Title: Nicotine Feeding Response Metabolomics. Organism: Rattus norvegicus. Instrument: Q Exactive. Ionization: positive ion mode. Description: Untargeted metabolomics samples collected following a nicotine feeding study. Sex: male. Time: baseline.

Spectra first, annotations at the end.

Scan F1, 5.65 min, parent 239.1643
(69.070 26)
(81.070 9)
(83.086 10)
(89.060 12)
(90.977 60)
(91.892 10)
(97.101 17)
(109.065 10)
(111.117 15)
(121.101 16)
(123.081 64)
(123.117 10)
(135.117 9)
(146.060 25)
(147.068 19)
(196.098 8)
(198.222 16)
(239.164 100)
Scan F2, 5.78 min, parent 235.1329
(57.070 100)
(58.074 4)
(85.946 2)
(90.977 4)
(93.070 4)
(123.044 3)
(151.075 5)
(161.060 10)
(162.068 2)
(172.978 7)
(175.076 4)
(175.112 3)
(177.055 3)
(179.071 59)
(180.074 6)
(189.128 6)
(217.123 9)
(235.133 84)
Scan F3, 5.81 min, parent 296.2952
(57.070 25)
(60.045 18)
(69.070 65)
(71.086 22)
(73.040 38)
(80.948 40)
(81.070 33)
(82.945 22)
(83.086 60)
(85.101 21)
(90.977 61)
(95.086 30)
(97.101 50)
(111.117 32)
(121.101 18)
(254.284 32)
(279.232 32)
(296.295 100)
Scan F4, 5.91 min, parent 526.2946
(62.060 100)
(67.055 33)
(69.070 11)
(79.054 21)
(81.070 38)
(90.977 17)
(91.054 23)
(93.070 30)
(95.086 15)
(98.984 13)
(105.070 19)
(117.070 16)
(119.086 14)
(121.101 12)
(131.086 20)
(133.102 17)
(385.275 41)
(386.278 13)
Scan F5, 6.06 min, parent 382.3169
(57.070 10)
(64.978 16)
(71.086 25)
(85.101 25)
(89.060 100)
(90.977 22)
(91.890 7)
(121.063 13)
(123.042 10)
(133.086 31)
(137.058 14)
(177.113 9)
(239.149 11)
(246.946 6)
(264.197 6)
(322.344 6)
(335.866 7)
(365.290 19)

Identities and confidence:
F1 (239.1643): The ion is C14H23O3+.
Candidates for C14H22O3 [M+H]+, with the chance of each: geranyl acetoacetate, CC(=O)CC(=O)OCC=C(C)CCC=C(C)C, p=0.10; not listed, p=0.90
Peaks: 239.164: C14H23O3+ (precursor); 135.117: C10H15+; 123.117: C9H15+; 123.081: C8H11O+; 121.101: C9H13+; 111.117: C8H15+; 109.065: C7H9O+; 97.101: C7H13+; 83.086: C6H11+; 81.070: C6H9+; 69.070: C5H9+
F2 (235.1329): The ion is C14H19O3+.
Peaks: 235.133: C14H19O3+ (precursor); 217.123: C14H17O2+; 189.128: C13H17O+; 179.071: C10H11O3+; 161.060: C10H9O2+; 151.075: C9H11O2+; 93.070: C7H9+; 57.070: C4H9+
F3 (296.2952): The ion is C19H38NO+.
Peaks: 296.295: C19H38NO+ (precursor); 254.284: C17H36N+; 121.101: C9H13+; 111.117: C8H15+; 97.101: C7H13+; 95.086: C7H11+; 85.101: C6H13+; 83.086: C6H11+; 81.070: C6H9+; 71.086: C5H11+; 69.070: C5H9+; 60.045: C2H6NO+; 57.070: C4H9+
F4 (526.2946): Level 3: LPE 22:6 | C27H44NO7P | [M+H]+. Double-bond position and branching are not determined.
Peaks: 385.275: C25H37O3+; 133.102: C10H13+; 131.086: C10H11+; 121.101: C9H13+; 119.086: C9H11+; 117.070: C9H9+; 105.070: C8H9+; 98.984: H4O4P+; 95.086: C7H11+; 93.070: C7H9+; 91.054: C7H7+; 81.070: C6H9+; 79.054: C6H7+; 69.070: C5H9+; 67.055: C5H7+; 62.060: C2H8NO+
F5 (382.3169): Likely formula C19H40O6 ([M+NH4]+, ion C19H44NO6+).
Candidates for C19H40O6 [M+NH4]+, with the chance of each: 3,6,9,12,15-Pentaoxatetracosan-1-ol, CCCCCCCCCOCCOCCOCCOCCOCCO, p=0.41; CCC(C)CCCCCOCCOCCOCCOCCOCCO, p=0.12; CC(C)CCCCCCOCCOCCOCCOCCOCCO, p=0.06; CCCC(C)CCCCOCCOCCOCCOCCOCCO, p=0.04; CCCCCC(C)CCOCCOCCOCCOCCOCCO, p=0.03; not listed, p=0.34
Peaks: 365.290: C19H41O6+; 239.149: C10H23O6+; 177.113: C8H17O4+; 133.086: C6H13O3+; 89.060: C4H9O2+; 85.101: C6H13+; 71.086: C5H11+; 57.070: C4H9+
